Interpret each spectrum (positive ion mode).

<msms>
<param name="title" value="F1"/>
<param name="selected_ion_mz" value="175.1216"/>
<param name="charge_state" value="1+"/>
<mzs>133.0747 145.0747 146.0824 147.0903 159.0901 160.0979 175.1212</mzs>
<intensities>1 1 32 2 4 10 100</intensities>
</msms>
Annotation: C11H15N2+; most likely C11H14N2 as [M+H]+. No structure assigned. Estimated probability 0.91. Retention 686 s.
Peaks:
- 175.1212 precursor
- 160.0979 C10H12N2+•
- 159.0901 C10H11N2+ loss of CH4
- 147.0903 C9H11N2+ loss of C2H4
- 146.0824 C9H10N2+•
Chance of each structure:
- 0.19 6-methyl-2-propyl-1H-benzimidazole, CCCc1nc2ccc(C)cc2[nH]1 as [M+H]+
- 0.03 1-ethyl-2,3-dimethylbenzimidazol-3-ium, CCn1c(C)[n+](C)c2ccccc21 as [M]+
- 0.78 other

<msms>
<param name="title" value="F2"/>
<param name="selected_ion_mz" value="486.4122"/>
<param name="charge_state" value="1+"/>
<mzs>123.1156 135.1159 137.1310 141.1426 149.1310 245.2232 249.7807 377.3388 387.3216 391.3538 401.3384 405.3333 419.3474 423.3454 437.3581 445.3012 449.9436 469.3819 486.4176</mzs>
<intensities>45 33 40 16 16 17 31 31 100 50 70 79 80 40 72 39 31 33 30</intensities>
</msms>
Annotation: Best ion formula, uncertain: C28H56NO5+. Estimated probability 0.53. Retention 687 s.
Peaks:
- 437.3581 C27H49O4+ loss of CH7NO
- 419.3474 C27H47O3+ loss of CH9NO2
- 405.3333 C26H45O3+ loss of C2H11NO2
- 401.3384 C27H45O2+ loss of CH11NO3
- 391.3538 C26H47O2+ loss of C2H9NO3
- 387.3216 C26H43O2+ loss of C2H13NO3
- 377.3388 C25H45O2+
- 245.2232 C18H29+
- 149.1310 C11H17+
- 137.1310 C10H17+
- 135.1159 C10H15+
- 123.1156 C9H15+

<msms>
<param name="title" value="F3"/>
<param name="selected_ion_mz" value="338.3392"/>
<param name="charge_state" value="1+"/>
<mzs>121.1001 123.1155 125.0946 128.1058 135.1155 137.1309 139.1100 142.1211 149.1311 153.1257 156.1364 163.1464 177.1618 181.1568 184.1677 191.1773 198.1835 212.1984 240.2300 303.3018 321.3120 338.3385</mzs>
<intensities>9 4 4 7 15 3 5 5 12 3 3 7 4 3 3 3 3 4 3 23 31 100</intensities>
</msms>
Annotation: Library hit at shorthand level: FA 22:1 amide | C22H43NO | [M+H]+. The chain is known only by its carbons and double bonds. Retention 683 s.
Peaks:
- 338.3385 precursor
- 321.3120 C22H41O+ loss of NH3
- 303.3018 C22H39+ loss of H2O + NH3
- 240.2300 C15H30NO+ loss of C7H14
- 212.1984 C13H26NO+
- 198.1835 C12H24NO+
- 184.1677 C11H22NO+
- 181.1568 C12H21O+
- 177.1618 C13H21+
- 163.1464 C12H19+
- 156.1364 C9H18NO+
- 153.1257 C10H17O+
- 149.1311 C11H17+
- 142.1211 C8H16NO+
- 139.1100 C9H15O+
- 137.1309 C10H17+
- 135.1155 C10H15+
- 128.1058 C7H14NO+
- 123.1155 C9H15+
- 121.1001 C9H13+

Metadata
Listed for the study as a whole: Synechococcus, environmental samples
Mass spectrometer: Orbitrap Fusion
Preparation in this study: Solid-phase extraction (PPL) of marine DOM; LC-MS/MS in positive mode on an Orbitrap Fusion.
Sample metadata: method: positive mode MS2, Orbitrap Fusion; material: algal extract diluted in marine DOM
Data set: DOM Interlab-LCMS 2021 - lab20
